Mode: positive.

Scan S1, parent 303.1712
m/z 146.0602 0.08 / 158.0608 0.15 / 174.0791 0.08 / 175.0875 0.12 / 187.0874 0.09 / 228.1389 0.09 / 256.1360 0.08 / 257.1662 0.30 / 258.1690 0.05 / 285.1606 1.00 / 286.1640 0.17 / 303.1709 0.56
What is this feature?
Ion C17H23N2O3+, likely [M+H]+ of C17H22N2O3; structure open. Estimated probability 0.81. It comes off at 3.7 min.
Peak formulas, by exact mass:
- 303.1709 precursor
- 285.1606 C17H21N2O2+ (H2O lost)
- 257.1662 C16H21N2O+ (CH2O2 lost)
- 256.1360 C16H18NO2+ (CH5NO lost)
- 228.1389 C15H18NO+ (C2H5NO2 lost)
- 187.0874 C11H11N2O+
- 175.0875 C10H11N2O+
- 158.0608 C10H8NO+
- 146.0602 C9H8NO+

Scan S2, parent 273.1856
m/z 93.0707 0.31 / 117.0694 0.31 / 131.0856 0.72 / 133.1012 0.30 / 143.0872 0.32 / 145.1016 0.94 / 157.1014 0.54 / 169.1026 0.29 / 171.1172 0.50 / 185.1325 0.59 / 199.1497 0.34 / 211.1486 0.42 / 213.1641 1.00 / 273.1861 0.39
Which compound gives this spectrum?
Composition C18H25O2+; not identified further. Estimated probability 1.00. It comes off at 3.8 min.
Peak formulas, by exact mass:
- 273.1861 precursor
- 213.1641 C16H21+ (C2H4O2 lost)
- 211.1486 C16H19+ (C2H6O2 lost)
- 199.1497 C15H19+ (C3H6O2 lost)
- 185.1325 C14H17+ (C4H8O2 lost)
- 171.1172 C13H15+
- 169.1026 C13H13+
- 157.1014 C12H13+
- 145.1016 C11H13+
- 143.0872 C11H11+
- 133.1012 C10H13+
- 131.0856 C10H11+
- 117.0694 C9H9+
- 93.0707 C7H9+

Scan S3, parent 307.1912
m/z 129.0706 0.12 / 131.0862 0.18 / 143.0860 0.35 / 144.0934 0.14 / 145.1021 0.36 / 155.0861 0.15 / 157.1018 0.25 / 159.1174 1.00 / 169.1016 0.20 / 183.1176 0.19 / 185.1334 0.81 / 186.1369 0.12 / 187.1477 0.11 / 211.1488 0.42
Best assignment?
Ion C18H27O4+, likely [M+H]+ of C18H26O4; structure open. Estimated probability 0.82. It comes off at 3.8 min.
Chance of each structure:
- Compactin diol lactone, CC1C=CC2=CCCC(O)C2C1CCC1CC(O)CC(=O)O1 as [M+H]+: 0.42
- CC1C=C2C=CCC(CCC3CC(O)CC(=O)O3)C2C(O)C1 as [M+H]+: 0.08
- CC1C=CC2=CCCC(O)C2C1CCC(O)CC(O)CC(=O)O as [M+H-H2O]+: 0.05
- something else: 0.45
Peak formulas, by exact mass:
- 211.1488 C16H19+ (C2H8O4 lost)
- 187.1477 C14H19+
- 185.1334 C14H17+
- 159.1174 C12H15+
- 157.1018 C12H13+
- 155.0861 C12H11+
- 145.1021 C11H13+
- 144.0934 C11H12+•
- 143.0860 C11H11+
- 131.0862 C10H11+
- 129.0706 C10H9+

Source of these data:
Organism: PlenodomusMeliloti
Instrument: impact HD
Preparation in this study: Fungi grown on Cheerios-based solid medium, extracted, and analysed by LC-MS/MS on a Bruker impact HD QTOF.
Material: fungal culture extract
Medium: Cheerios-based medium
Title: Metabolomic fungi samples grown on a Cheerios-based medium UPDATED
